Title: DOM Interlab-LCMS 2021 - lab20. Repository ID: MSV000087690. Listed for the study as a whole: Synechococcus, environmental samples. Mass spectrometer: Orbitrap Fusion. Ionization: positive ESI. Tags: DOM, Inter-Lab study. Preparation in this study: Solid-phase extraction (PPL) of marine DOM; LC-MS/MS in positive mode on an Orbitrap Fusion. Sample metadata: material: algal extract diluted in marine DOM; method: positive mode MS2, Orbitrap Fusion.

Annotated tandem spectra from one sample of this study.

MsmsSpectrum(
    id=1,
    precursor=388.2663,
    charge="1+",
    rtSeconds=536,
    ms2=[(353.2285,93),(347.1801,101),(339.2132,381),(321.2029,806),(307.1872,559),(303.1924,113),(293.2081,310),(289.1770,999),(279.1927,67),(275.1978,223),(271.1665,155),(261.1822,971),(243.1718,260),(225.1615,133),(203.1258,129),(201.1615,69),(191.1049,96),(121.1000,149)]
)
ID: Likely formula C20H34O6 ([M+NH4]+, ion C20H38NO6+). Confidence 0.91.
Fragment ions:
121.1000: C9H13+
191.1049: C12H15O2+ (loss of C8H23NO4)
201.1615: C15H21+ (loss of C5H17NO6)
203.1258: C10H19O4+ (loss of C10H19NO2)
225.1615: C17H21+ (loss of C3H17NO6)
243.1718: C17H23O+ (loss of C3H15NO5)
261.1822: C17H25O2+ (loss of C3H13NO4)
271.1665: C18H23O2+ (loss of C2H15NO4)
275.1978: C18H27O2+ (loss of C2H11NO4)
279.1927: C17H27O3+ (loss of C3H11NO3)
289.1770: C18H25O3+ (loss of C2H13NO3)
293.2081: C18H29O3+ (loss of C2H9NO3)
303.1924: C19H27O3+ (loss of CH11NO3)
307.1872: C18H27O4+ (loss of C2H11NO2)
321.2029: C19H29O4+ (loss of CH9NO2)
339.2132: C19H31O5+ (loss of CH7NO)
353.2285: C20H33O5+ (loss of H2O + NH3)

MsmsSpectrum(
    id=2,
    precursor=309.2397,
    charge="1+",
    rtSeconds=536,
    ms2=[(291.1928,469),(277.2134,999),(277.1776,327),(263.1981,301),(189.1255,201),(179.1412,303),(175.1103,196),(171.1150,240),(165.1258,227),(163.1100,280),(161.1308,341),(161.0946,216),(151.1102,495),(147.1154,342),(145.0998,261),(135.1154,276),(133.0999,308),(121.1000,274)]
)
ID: Composition C19H33O3+; not identified further. Confidence 1.00.
Fragment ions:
121.1000: C9H13+ (loss of C10H20O3)
133.0999: C10H13+ (loss of C9H20O3)
135.1154: C10H15+ (loss of C9H18O3)
145.0998: C11H13+ (loss of C8H20O3)
147.1154: C11H15+ (loss of C8H18O3)
151.1102: C10H15O+ (loss of C9H18O2)
161.0946: C11H13O+ (loss of C8H20O2)
161.1308: C12H17+ (loss of C7H16O3)
163.1100: C11H15O+ (loss of C8H18O2)
165.1258: C11H17O+ (loss of C8H16O2)
179.1412: C12H19O+ (loss of C7H14O2)
263.1981: C17H27O2+ (loss of C2H6O)
277.2134: C18H29O2+ (loss of CH4O)

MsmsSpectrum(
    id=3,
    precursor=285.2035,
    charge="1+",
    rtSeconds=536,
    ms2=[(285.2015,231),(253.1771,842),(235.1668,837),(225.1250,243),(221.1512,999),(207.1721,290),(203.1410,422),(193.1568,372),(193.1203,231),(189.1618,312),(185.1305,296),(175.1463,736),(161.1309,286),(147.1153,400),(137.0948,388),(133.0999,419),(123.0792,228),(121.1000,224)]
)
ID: Likely formula C16H28O4 ([M+H]+, ion C16H29O4+). Confidence 0.89.
Fragment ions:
121.1000: C9H13+ (loss of C7H16O4)
123.0792: C8H11O+ (loss of C8H18O3)
133.0999: C10H13+ (loss of C6H16O4)
137.0948: C9H13O+ (loss of C7H16O3)
147.1153: C11H15+ (loss of C5H14O4)
175.1463: C13H19+ (loss of C3H10O4)
185.1305: C14H17+ (loss of C2H12O4)
189.1618: C14H21+ (loss of C2H8O4)
193.1568: C13H21O+ (loss of C3H8O3)
203.1410: C14H19O+ (loss of C2H10O3)
207.1721: C14H23O+ (loss of C2H6O3)
221.1512: C14H21O2+ (loss of C2H8O2)
235.1668: C15H23O2+ (loss of CH6O2)
253.1771: C15H25O3+ (loss of CH4O)
285.2015: precursor

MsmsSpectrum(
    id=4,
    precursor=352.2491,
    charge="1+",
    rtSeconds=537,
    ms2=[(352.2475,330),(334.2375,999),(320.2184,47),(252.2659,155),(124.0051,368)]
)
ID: Likely formula C17H37NO4S ([M+H]+, ion C17H38NO4S+). Likely class: Organic sulfonic acids and derivatives. Confidence 0.98.
Fragment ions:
124.0051: C2H6NO3S+
252.2659: C17H34N+ (loss of H4O4S)
334.2375: C17H36NO3S+ (loss of H2O)
352.2475: precursor
Candidates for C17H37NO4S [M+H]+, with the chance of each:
Capnine, CC(C)CCCCCCCCCCCC(O)C(N)CS(=O)(=O)O: 0.22
CCCCCCCCCCCCCCC(O)C(N)CS(=O)(=O)O (in silico): 0.07
not listed: 0.71

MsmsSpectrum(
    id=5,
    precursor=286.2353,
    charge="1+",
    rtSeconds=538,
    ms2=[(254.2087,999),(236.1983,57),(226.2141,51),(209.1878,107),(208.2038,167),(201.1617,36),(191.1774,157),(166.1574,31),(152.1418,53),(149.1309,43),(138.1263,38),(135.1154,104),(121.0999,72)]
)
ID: Likely formula C16H31NO3 ([M+H]+, ion C16H32NO3+). Confidence 0.96.
Fragment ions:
121.0999: C9H13+ (loss of C7H19NO3)
135.1154: C10H15+ (loss of C6H17NO3)
149.1309: C11H17+ (loss of C5H15NO3)
152.1418: C10H18N+ (loss of C6H14O3)
191.1774: C14H23+ (loss of C2H9NO3)
208.2038: C14H26N+ (loss of C2H6O3)
209.1878: C14H25O+ (loss of C2H7NO2)
226.2141: C14H28NO+ (loss of C2H4O2)
236.1983: C15H26NO+ (loss of CH6O2)
254.2087: C15H28NO2+ (loss of CH4O)

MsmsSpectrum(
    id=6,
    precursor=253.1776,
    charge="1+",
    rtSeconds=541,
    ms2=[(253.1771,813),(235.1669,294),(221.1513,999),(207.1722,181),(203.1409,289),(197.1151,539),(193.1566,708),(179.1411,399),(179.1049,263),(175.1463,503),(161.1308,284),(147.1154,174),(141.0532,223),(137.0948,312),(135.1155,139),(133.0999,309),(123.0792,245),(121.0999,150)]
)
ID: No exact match. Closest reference: Methyl jasmonate, CCC=CCC1C(=O)CCC1CC(=O)OC ([M+H]+ 225.1485), shifted by +28.0313 (+C2H4). Ion C15H25O3+, neutral C15H24O3. Treat the relationship as a lead only.
Fragment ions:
121.0999: C9H13+ (loss of C6H12O3)
123.0792: C8H11O+ (loss of C7H14O2)
133.0999: C10H13+ (loss of C5H12O3)
135.1155: C10H15+ (loss of C5H10O3)
137.0948: C9H13O+ (loss of C6H12O2)
147.1154: C11H15+ (loss of C4H10O3)
161.1308: C12H17+ (loss of C3H8O3)
175.1463: C13H19+ (loss of C2H6O3)
179.1049: C11H15O2+ (loss of C4H10O)
179.1411: C12H19O+ (loss of C3H6O2)
193.1566: C13H21O+ (loss of C2H4O2)
197.1151: C11H17O3+ (loss of C4H8)
203.1409: C14H19O+ (loss of CH6O2)
221.1513: C14H21O2+ (loss of CH4O)
235.1669: C15H23O2+ (loss of H2O)
253.1771: precursor

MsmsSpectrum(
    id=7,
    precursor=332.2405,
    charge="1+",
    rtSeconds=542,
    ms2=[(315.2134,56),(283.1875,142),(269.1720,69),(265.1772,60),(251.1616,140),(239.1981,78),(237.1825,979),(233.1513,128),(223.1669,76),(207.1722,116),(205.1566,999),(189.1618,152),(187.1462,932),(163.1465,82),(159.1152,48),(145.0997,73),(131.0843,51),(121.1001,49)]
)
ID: Composition C17H34NO5+; not identified further. Confidence 1.00.
Fragment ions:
121.1001: C9H13+
131.0843: C10H11+
145.0997: C11H13+ (loss of C6H21NO5)
159.1152: C12H15+ (loss of C5H19NO5)
163.1465: C12H19+ (loss of C5H15NO5)
187.1462: C14H19+ (loss of C3H15NO5)
189.1618: C14H21+ (loss of C3H13NO5)
205.1566: C14H21O+ (loss of C3H13NO4)
207.1722: C14H23O+ (loss of C3H11NO4)
223.1669: C14H23O2+ (loss of C3H11NO3)
233.1513: C15H21O2+ (loss of C2H13NO3)
237.1825: C15H25O2+ (loss of C2H9NO3)
239.1981: C15H27O2+ (loss of C2H7NO3)
251.1616: C15H23O3+ (loss of C2H11NO2)
265.1772: C16H25O3+ (loss of CH9NO2)
269.1720: C15H25O4+ (loss of C2H9NO)
283.1875: C16H27O4+ (loss of CH7NO)
315.2134: C17H31O5+ (loss of NH3)

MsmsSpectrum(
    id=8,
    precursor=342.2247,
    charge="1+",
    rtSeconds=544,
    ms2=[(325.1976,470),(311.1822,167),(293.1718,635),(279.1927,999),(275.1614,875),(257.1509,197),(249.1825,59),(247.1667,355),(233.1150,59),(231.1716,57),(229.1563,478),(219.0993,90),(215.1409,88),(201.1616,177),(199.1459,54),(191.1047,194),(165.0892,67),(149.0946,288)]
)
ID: Likely formula C18H28O5 ([M+NH4]+, ion C18H32NO5+). Confidence 0.99.
Fragment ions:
149.0946: C10H13O+ (loss of C8H19NO4)
165.0892: C10H13O2+ (loss of C8H19NO3)
199.1459: C15H19+ (loss of C3H13NO5)
201.1616: C15H21+ (loss of C3H11NO5)
215.1409: C15H19O+ (loss of C3H13NO4)
229.1563: C16H21O+ (loss of C2H11NO4)
231.1716: C16H23O+ (loss of C2H9NO4)
247.1667: C16H23O2+ (loss of C2H9NO3)
249.1825: C16H25O2+ (loss of C2H7NO3)
257.1509: C17H21O2+ (loss of CH11NO3)
275.1614: C17H23O3+ (loss of CH9NO2)
279.1927: C17H27O3+ (loss of CH5NO2)
293.1718: C17H25O4+ (loss of CH7NO)
311.1822: C17H27O5+ (loss of CH5N)
325.1976: C18H29O5+ (loss of NH3)

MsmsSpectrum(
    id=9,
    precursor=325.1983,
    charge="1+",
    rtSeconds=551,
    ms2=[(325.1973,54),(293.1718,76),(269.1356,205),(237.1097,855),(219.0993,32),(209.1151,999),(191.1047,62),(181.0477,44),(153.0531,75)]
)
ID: Ion formula probably C18H29O5+. Confidence 0.84.
Fragment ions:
153.0531: C8H9O3+ (loss of C10H20O2)
181.0477: C9H9O4+ (loss of C9H20O)
191.1047: C12H15O2+ (loss of C6H14O3)
209.1151: C12H17O3+ (loss of C6H12O2)
237.1097: C13H17O4+ (loss of C5H12O)
269.1356: C14H21O5+ (loss of C4H8)
293.1718: C17H25O4+ (loss of CH4O)
325.1973: precursor

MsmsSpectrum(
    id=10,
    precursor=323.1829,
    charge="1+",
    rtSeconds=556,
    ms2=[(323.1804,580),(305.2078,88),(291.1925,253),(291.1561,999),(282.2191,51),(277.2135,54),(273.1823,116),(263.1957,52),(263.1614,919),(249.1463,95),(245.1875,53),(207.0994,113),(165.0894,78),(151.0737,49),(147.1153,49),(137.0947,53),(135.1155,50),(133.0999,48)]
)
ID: Likely formula C18H26O5 ([M+H]+, ion C18H27O5+). Confidence 0.88.
Fragment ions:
133.0999: C10H13+ (loss of C8H14O5)
135.1155: C10H15+ (loss of C8H12O5)
137.0947: C9H13O+ (loss of C9H14O4)
147.1153: C11H15+ (loss of C7H12O5)
151.0737: C9H11O2+ (loss of C9H16O3)
165.0894: C10H13O2+ (loss of C8H14O3)
207.0994: C12H15O3+ (loss of C6H12O2)
245.1875: C17H25O+ (loss of CH2O4)
249.1463: C15H21O3+ (loss of C3H6O2)
263.1614: C16H23O3+ (loss of C2H4O2)
291.1561: C17H23O4+ (loss of CH4O)
323.1804: precursor

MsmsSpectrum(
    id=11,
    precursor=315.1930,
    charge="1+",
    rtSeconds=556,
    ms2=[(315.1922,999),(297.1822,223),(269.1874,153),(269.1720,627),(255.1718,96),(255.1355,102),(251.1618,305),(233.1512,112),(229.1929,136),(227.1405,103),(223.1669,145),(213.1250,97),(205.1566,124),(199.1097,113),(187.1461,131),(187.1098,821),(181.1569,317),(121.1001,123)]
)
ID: Composition C20H27O3+; not identified further. Confidence 0.99.
Fragment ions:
121.1001: C9H13+ (loss of C11H14O3)
181.1569: C12H21O+ (loss of C8H6O2)
187.1098: C13H15O+ (loss of C7H12O2)
187.1461: C14H19+ (loss of C6H8O3)
199.1097: C14H15O+ (loss of C6H12O2)
205.1566: C14H21O+ (loss of C6H6O2)
213.1250: C15H17O+ (loss of C5H10O2)
223.1669: C14H23O2+ (loss of C6H4O)
227.1405: C16H19O+ (loss of C4H8O2)
229.1929: C17H25+ (loss of C3H2O3)
233.1512: C15H21O2+ (loss of C5H6O)
251.1618: C15H23O3+ (loss of C5H4)
255.1355: C17H19O2+ (loss of C3H8O)
255.1718: C18H23O+ (loss of C2H4O2)
269.1874: C19H25O+ (loss of CH2O2)
297.1822: C20H25O2+ (loss of H2O)
315.1922: precursor

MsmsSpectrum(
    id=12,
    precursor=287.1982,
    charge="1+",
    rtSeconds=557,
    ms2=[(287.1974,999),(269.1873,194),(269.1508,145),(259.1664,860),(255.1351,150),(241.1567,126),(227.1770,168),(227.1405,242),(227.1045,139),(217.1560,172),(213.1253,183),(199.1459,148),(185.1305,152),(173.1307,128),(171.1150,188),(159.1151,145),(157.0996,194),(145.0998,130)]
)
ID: Composition C19H27O2+; not identified further. Confidence 1.00.
Fragment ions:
145.0998: C11H13+ (loss of C8H14O2)
157.0996: C12H13+ (loss of C7H14O2)
159.1151: C12H15+ (loss of C7H12O2)
171.1150: C13H15+ (loss of C6H12O2)
173.1307: C13H17+ (loss of C6H10O2)
185.1305: C14H17+ (loss of C5H10O2)
199.1459: C15H19+ (loss of C4H8O2)
213.1253: C15H17O+ (loss of C4H10O)
217.1560: C15H21O+ (loss of C4H6O)
227.1405: C16H19O+ (loss of C3H8O)
227.1770: C17H23+ (loss of C2H4O2)
241.1567: C17H21O+ (loss of C2H6O)
259.1664: C17H23O2+ (loss of C2H4)
269.1873: C19H25O+ (loss of H2O)
287.1974: precursor

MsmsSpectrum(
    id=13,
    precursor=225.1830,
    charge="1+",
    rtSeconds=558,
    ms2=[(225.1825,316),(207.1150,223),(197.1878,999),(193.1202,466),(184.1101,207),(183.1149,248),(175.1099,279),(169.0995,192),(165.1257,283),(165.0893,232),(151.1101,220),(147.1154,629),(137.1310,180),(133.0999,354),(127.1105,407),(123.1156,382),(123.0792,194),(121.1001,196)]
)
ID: Composition C14H25O2+; not identified further. Confidence 0.99.
Fragment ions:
121.1001: C9H13+ (loss of C5H12O2)
123.0792: C8H11O+ (loss of C6H14O)
123.1156: C9H15+ (loss of C5H10O2)
127.1105: C8H15O+ (loss of C6H10O)
137.1310: C10H17+ (loss of C4H8O2)
147.1154: C11H15+ (loss of C3H10O2)
151.1101: C10H15O+ (loss of C4H10O)
165.1257: C11H17O+ (loss of C3H8O)
197.1878: C13H25O+ (loss of CO)
225.1825: precursor

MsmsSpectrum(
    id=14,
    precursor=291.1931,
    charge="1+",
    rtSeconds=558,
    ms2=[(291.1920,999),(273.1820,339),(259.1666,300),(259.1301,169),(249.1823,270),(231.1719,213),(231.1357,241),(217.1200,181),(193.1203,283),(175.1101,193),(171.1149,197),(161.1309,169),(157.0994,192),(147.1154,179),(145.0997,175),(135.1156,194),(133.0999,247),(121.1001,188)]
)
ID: Composition C18H27O3+; not identified further. Confidence 1.00. Co-elutes with 10, which gives this ion as a fragment: possibly formed in the source.
Fragment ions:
121.1001: C9H13+ (loss of C9H14O3)
133.0999: C10H13+ (loss of C8H14O3)
135.1156: C10H15+ (loss of C8H12O3)
145.0997: C11H13+ (loss of C7H14O3)
147.1154: C11H15+ (loss of C7H12O3)
157.0994: C12H13+ (loss of C6H14O3)
161.1309: C12H17+ (loss of C6H10O3)
171.1149: C13H15+ (loss of C5H12O3)
175.1101: C12H15O+ (loss of C6H12O2)
193.1203: C12H17O2+ (loss of C6H10O)
217.1200: C14H17O2+ (loss of C4H10O)
231.1357: C15H19O2+ (loss of C3H8O)
231.1719: C16H23O+ (loss of C2H4O2)
249.1823: C16H25O2+ (loss of C2H2O)
259.1666: C17H23O2+ (loss of CH4O)
273.1820: C18H25O2+ (loss of H2O)
291.1920: precursor

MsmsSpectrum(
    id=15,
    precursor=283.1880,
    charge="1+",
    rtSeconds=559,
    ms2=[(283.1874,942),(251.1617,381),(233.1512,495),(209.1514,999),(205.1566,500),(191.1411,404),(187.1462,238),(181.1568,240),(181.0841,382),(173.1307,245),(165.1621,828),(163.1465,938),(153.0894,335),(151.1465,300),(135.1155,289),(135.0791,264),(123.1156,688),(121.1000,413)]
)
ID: Likely formula C16H26O4 ([M+H]+, ion C16H27O4+). Confidence 0.83.
Fragment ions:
121.1000: C9H13+ (loss of C7H14O4)
123.1156: C9H15+ (loss of C7H12O4)
135.0791: C9H11O+ (loss of C7H16O3)
135.1155: C10H15+ (loss of C6H12O4)
151.1465: C11H19+ (loss of C5H8O4)
153.0894: C9H13O2+ (loss of C7H14O2)
163.1465: C12H19+ (loss of C4H8O4)
165.1621: C12H21+ (loss of C4H6O4)
173.1307: C13H17+ (loss of C3H10O4)
181.0841: C10H13O3+ (loss of C6H14O)
181.1568: C12H21O+ (loss of C4H6O3)
187.1462: C14H19+ (loss of C2H8O4)
191.1411: C13H19O+ (loss of C3H8O3)
205.1566: C14H21O+ (loss of C2H6O3)
209.1514: C13H21O2+ (loss of C3H6O2)
233.1512: C15H21O2+ (loss of CH6O2)
251.1617: C15H23O3+ (loss of CH4O)
283.1874: precursor

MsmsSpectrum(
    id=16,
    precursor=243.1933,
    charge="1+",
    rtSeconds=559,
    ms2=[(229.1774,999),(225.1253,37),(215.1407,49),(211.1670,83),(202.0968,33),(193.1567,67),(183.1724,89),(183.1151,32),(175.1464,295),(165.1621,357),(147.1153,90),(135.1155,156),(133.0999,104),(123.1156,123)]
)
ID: Likely formula C14H26O3 ([M+H]+, ion C14H27O3+). Confidence 0.92.
Fragment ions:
123.1156: C9H15+ (loss of C5H12O3)
133.0999: C10H13+ (loss of C4H14O3)
147.1153: C11H15+ (loss of C3H12O3)
165.1621: C12H21+ (loss of C2H6O3)
175.1464: C13H19+ (loss of CH8O3)
183.1724: C12H23O+ (loss of C2H4O2)
193.1567: C13H21O+ (loss of CH6O2)
211.1670: C13H23O2+ (loss of CH4O)
229.1774: C13H25O3+ (loss of CH2)

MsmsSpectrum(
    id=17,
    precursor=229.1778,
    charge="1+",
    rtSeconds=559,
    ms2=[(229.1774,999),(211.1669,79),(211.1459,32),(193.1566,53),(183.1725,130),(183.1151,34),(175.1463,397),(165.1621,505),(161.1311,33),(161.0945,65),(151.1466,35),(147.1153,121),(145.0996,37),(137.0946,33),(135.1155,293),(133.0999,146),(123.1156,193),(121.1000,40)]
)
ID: Composition C13H25O3+; not identified further. Confidence 1.00. Co-elutes with 16, which gives this ion as a fragment: possibly formed in the source.
Fragment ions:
121.1000: C9H13+ (loss of C4H12O3)
123.1156: C9H15+ (loss of C4H10O3)
133.0999: C10H13+ (loss of C3H12O3)
135.1155: C10H15+ (loss of C3H10O3)
145.0996: C11H13+ (loss of C2H12O3)
147.1153: C11H15+ (loss of C2H10O3)
151.1466: C11H19+ (loss of C2H6O3)
161.1311: C12H17+ (loss of CH8O3)
165.1621: C12H21+ (loss of CH2O2 + H2O)
175.1463: C13H19+ (loss of 3 H2O)
183.1725: C12H23O+ (loss of CH2O2)
193.1566: C13H21O+ (loss of 2 H2O)
211.1669: C13H23O2+ (loss of H2O)
229.1774: precursor

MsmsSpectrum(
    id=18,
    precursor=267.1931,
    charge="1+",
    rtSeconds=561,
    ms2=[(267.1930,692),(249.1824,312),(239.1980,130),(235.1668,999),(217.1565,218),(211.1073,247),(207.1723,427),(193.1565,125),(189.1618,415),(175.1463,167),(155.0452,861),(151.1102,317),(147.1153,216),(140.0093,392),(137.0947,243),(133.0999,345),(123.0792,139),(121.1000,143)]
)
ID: Composition C16H27O3+; not identified further. Confidence 1.00.
Fragment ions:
121.1000: C9H13+ (loss of C7H14O3)
123.0792: C8H11O+ (loss of C8H16O2)
133.0999: C10H13+ (loss of C6H14O3)
137.0947: C9H13O+ (loss of C7H14O2)
147.1153: C11H15+ (loss of C5H12O3)
151.1102: C10H15O+ (loss of C6H12O2)
175.1463: C13H19+ (loss of C3H8O3)
189.1618: C14H21+ (loss of C2H6O3)
193.1565: C13H21O+ (loss of C3H6O2)
207.1723: C14H23O+ (loss of C2H4O2)
217.1565: C15H21O+ (loss of CH6O2)
235.1668: C15H23O2+ (loss of CH4O)
239.1980: C15H27O2+ (loss of CO)
249.1824: C16H25O2+ (loss of H2O)
267.1930: precursor

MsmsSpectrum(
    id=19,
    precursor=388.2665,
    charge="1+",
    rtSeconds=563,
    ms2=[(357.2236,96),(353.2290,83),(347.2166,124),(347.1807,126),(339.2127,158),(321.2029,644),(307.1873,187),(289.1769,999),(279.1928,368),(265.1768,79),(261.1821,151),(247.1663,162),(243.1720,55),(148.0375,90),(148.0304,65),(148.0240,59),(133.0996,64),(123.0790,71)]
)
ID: Likely formula C20H34O6 ([M+NH4]+, ion C20H38NO6+). Confidence 0.93.
Fragment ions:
123.0790: C8H11O+
133.0996: C10H13+
243.1720: C17H23O+ (loss of C3H15NO5)
261.1821: C17H25O2+ (loss of C3H13NO4)
279.1928: C17H27O3+ (loss of C3H11NO3)
289.1769: C18H25O3+ (loss of C2H13NO3)
307.1873: C18H27O4+ (loss of C2H11NO2)
321.2029: C19H29O4+ (loss of CH9NO2)
339.2127: C19H31O5+ (loss of CH7NO)
353.2290: C20H33O5+ (loss of H2O + NH3)
357.2236: C19H33O6+ (loss of CH5N)

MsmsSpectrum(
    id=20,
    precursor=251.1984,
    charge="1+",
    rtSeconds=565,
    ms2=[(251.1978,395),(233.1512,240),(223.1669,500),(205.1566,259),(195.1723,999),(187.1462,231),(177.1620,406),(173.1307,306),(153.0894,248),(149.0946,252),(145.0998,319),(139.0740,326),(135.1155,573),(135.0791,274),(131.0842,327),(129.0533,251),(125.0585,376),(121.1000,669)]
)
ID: Composition C16H27O2+; not identified further. Confidence 0.99.
Fragment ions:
121.1000: C9H13+ (loss of C7H14O2)
125.0585: C7H9O2+ (loss of C9H18)
131.0842: C10H11+ (loss of C6H16O2)
135.0791: C9H11O+ (loss of C7H16O)
135.1155: C10H15+ (loss of C6H12O2)
139.0740: C8H11O2+ (loss of C8H16)
149.0946: C10H13O+ (loss of C6H14O)
153.0894: C9H13O2+ (loss of C7H14)
173.1307: C13H17+ (loss of C3H10O2)
177.1620: C13H21+ (loss of C3H6O2)
187.1462: C14H19+ (loss of C2H8O2)
195.1723: C13H23O+ (loss of C3H4O)
205.1566: C14H21O+ (loss of C2H6O)
223.1669: C14H23O2+ (loss of C2H4)
251.1978: precursor

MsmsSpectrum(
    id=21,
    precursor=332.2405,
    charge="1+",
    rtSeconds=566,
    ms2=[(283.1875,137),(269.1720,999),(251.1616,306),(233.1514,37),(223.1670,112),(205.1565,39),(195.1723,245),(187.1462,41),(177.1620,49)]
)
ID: Likely formula C17H30O5 ([M+NH4]+, ion C17H34NO5+). Confidence 0.97.
Fragment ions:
177.1620: C13H21+ (loss of C4H13NO5)
187.1462: C14H19+ (loss of C3H15NO5)
195.1723: C13H23O+ (loss of C4H11NO4)
223.1670: C14H23O2+ (loss of C3H11NO3)
251.1616: C15H23O3+ (loss of C2H11NO2)
269.1720: C15H25O4+ (loss of C2H9NO)
283.1875: C16H27O4+ (loss of CH7NO)

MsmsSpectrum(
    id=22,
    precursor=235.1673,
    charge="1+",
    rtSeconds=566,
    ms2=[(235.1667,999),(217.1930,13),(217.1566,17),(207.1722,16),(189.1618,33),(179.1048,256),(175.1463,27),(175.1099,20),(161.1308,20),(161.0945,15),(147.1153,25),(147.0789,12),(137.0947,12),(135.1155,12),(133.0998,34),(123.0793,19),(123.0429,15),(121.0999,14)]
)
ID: Composition C15H23O2+; not identified further. Confidence 1.00.
Fragment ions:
121.0999: C9H13+ (loss of C6H10O2)
123.0429: C7H7O2+ (loss of C8H16)
123.0793: C8H11O+ (loss of C7H12O)
133.0998: C10H13+ (loss of C5H10O2)
135.1155: C10H15+ (loss of C5H8O2)
137.0947: C9H13O+ (loss of C6H10O)
147.0789: C10H11O+ (loss of C5H12O)
147.1153: C11H15+ (loss of C4H8O2)
161.0945: C11H13O+ (loss of C4H10O)
161.1308: C12H17+ (loss of C3H6O2)
175.1099: C12H15O+ (loss of C3H8O)
175.1463: C13H19+ (loss of C2H4O2)
179.1048: C11H15O2+ (loss of C4H8)
189.1618: C14H21+ (loss of CH2O2)
207.1722: C14H23O+ (loss of CO)
217.1566: C15H21O+ (loss of H2O)
235.1667: precursor

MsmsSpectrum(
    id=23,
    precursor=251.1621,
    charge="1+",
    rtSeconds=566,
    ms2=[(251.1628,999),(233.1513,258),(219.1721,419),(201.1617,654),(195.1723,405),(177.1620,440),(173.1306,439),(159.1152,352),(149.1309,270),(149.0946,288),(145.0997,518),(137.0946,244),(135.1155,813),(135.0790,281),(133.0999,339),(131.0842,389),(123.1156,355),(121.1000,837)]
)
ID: Composition C15H23O3+; not identified further. Confidence 1.00.
Fragment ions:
121.1000: C9H13+ (loss of C6H10O3)
123.1156: C9H15+ (loss of C6H8O3)
131.0842: C10H11+ (loss of C5H12O3)
133.0999: C10H13+ (loss of C5H10O3)
135.0790: C9H11O+ (loss of C6H12O2)
135.1155: C10H15+ (loss of C5H8O3)
137.0946: C9H13O+ (loss of C6H10O2)
145.0997: C11H13+ (loss of C4H10O3)
149.0946: C10H13O+ (loss of C5H10O2)
149.1309: C11H17+ (loss of C4H6O3)
159.1152: C12H15+ (loss of C3H8O3)
173.1306: C13H17+ (loss of C2H6O3)
177.1620: C13H21+ (loss of C2H2O3)
195.1723: C13H23O+ (loss of C2O2)
233.1513: C15H21O2+ (loss of H2O)
251.1628: precursor

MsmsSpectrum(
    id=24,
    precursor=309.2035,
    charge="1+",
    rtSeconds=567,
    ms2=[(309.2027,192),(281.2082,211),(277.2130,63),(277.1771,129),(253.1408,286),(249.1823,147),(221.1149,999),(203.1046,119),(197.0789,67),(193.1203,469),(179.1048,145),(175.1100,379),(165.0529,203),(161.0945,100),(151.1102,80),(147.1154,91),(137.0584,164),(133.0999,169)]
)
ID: Composition C18H29O4+; not identified further. Confidence 0.99.
Fragment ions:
133.0999: C10H13+ (loss of C8H16O4)
137.0584: C8H9O2+ (loss of C10H20O2)
147.1154: C11H15+ (loss of C7H14O4)
151.1102: C10H15O+ (loss of C8H14O3)
161.0945: C11H13O+ (loss of C7H16O3)
165.0529: C9H9O3+ (loss of C9H20O)
175.1100: C12H15O+ (loss of C6H14O3)
179.1048: C11H15O2+ (loss of C7H14O2)
193.1203: C12H17O2+ (loss of C6H12O2)
197.0789: C10H13O4+ (loss of C8H16)
221.1149: C13H17O3+ (loss of C5H12O)
249.1823: C16H25O2+ (loss of C2H4O2)
253.1408: C14H21O4+ (loss of C4H8)
277.1771: C17H25O3+ (loss of CH4O)
281.2082: C17H29O3+ (loss of CO)
309.2027: precursor

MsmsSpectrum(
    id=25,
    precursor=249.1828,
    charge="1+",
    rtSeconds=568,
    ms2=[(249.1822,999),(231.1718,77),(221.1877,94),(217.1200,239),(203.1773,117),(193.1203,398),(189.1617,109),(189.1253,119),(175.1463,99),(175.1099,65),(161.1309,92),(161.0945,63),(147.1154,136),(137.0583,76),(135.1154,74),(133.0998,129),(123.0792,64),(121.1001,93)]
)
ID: Composition C16H25O2+; not identified further. Confidence 0.98.
Fragment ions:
121.1001: C9H13+ (loss of C7H12O2)
123.0792: C8H11O+ (loss of C8H14O)
133.0998: C10H13+ (loss of C6H12O2)
135.1154: C10H15+ (loss of C6H10O2)
137.0583: C8H9O2+ (loss of C8H16)
147.1154: C11H15+ (loss of C5H10O2)
161.0945: C11H13O+ (loss of C5H12O)
161.1309: C12H17+ (loss of C4H8O2)
175.1099: C12H15O+ (loss of C4H10O)
175.1463: C13H19+ (loss of C3H6O2)
189.1253: C13H17O+ (loss of C3H8O)
189.1617: C14H21+ (loss of C2H4O2)
193.1203: C12H17O2+ (loss of C4H8)
203.1773: C15H23+ (loss of CH2O2)
221.1877: C15H25O+ (loss of CO)
231.1718: C16H23O+ (loss of H2O)
249.1822: precursor

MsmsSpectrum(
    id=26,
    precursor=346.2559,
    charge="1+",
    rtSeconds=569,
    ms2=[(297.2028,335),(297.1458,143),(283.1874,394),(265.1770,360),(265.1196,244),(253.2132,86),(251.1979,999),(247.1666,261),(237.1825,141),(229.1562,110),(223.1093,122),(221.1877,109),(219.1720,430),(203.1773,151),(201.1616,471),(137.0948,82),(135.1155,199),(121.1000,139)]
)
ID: Likely formula C18H32O5 ([M+NH4]+, ion C18H36NO5+). Confidence 0.99.
Fragment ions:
121.1000: C9H13+
135.1155: C10H15+
137.0948: C9H13O+
201.1616: C15H21+ (loss of C3H15NO5)
203.1773: C15H23+ (loss of C3H13NO5)
219.1720: C15H23O+ (loss of C3H13NO4)
221.1877: C15H25O+ (loss of C3H11NO4)
229.1562: C16H21O+ (loss of C2H15NO4)
237.1825: C15H25O2+ (loss of C3H11NO3)
247.1666: C16H23O2+ (loss of C2H13NO3)
251.1979: C16H27O2+ (loss of C2H9NO3)
253.2132: C16H29O2+ (loss of C2H7NO3)
265.1770: C16H25O3+ (loss of C2H11NO2)
283.1874: C16H27O4+ (loss of C2H9NO)
297.2028: C17H29O4+ (loss of CH7NO)

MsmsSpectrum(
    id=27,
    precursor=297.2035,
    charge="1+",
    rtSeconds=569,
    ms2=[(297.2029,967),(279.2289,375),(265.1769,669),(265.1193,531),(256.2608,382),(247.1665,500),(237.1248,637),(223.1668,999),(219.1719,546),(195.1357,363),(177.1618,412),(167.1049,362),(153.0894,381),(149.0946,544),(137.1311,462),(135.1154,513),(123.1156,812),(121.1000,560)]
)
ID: Composition C17H29O4+; not identified further. Confidence 0.92.
Fragment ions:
121.1000: C9H13+ (loss of C8H16O4)
123.1156: C9H15+ (loss of C8H14O4)
135.1154: C10H15+ (loss of C7H14O4)
137.1311: C10H17+ (loss of C7H12O4)
149.0946: C10H13O+ (loss of C7H16O3)
153.0894: C9H13O2+ (loss of C8H16O2)
167.1049: C10H15O2+ (loss of C7H14O2)
177.1618: C13H21+ (loss of C4H8O4)
195.1357: C12H19O2+ (loss of C5H10O2)
219.1719: C15H23O+ (loss of C2H6O3)
223.1668: C14H23O2+ (loss of C3H6O2)
247.1665: C16H23O2+ (loss of CH6O2)
265.1769: C16H25O3+ (loss of CH4O)
297.2029: precursor

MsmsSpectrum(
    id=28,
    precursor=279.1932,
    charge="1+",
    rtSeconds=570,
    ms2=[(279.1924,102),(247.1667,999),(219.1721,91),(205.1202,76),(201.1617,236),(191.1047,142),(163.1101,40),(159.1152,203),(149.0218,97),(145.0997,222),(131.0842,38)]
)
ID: Composition C17H27O3+; not identified further. Confidence 1.00.
Fragment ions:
145.0997: C11H13+ (loss of C6H14O3)
159.1152: C12H15+ (loss of C5H12O3)
191.1047: C12H15O2+ (loss of C5H12O)
201.1617: C15H21+ (loss of C2H6O3)
205.1202: C13H17O2+ (loss of C4H10O)
219.1721: C15H23O+ (loss of C2H4O2)
247.1667: C16H23O2+ (loss of CH4O)
279.1924: precursor

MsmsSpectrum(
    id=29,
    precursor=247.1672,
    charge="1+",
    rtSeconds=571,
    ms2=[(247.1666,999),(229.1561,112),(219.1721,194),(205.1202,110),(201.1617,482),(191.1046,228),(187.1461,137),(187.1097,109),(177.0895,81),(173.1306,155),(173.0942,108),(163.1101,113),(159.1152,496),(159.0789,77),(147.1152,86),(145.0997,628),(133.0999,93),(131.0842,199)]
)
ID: Composition C16H23O2+; not identified further. Confidence 1.00. Co-elutes with 26, which gives this ion as a fragment: possibly formed in the source.
Fragment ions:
131.0842: C10H11+ (loss of C6H12O2)
133.0999: C10H13+ (loss of C6H10O2)
145.0997: C11H13+ (loss of C5H10O2)
147.1152: C11H15+ (loss of C5H8O2)
159.0789: C11H11O+ (loss of C5H12O)
159.1152: C12H15+ (loss of C4H8O2)
163.1101: C11H15O+ (loss of C5H8O)
173.0942: C12H13O+ (loss of C4H10O)
173.1306: C13H17+ (loss of C3H6O2)
177.0895: C11H13O2+ (loss of C5H10)
187.1097: C13H15O+ (loss of C3H8O)
187.1461: C14H19+ (loss of C2H4O2)
191.1046: C12H15O2+ (loss of C4H8)
201.1617: C15H21+ (loss of CH2O2)
205.1202: C13H17O2+ (loss of C3H6)
219.1721: C15H23O+ (loss of CO)
229.1561: C16H21O+ (loss of H2O)
247.1666: precursor
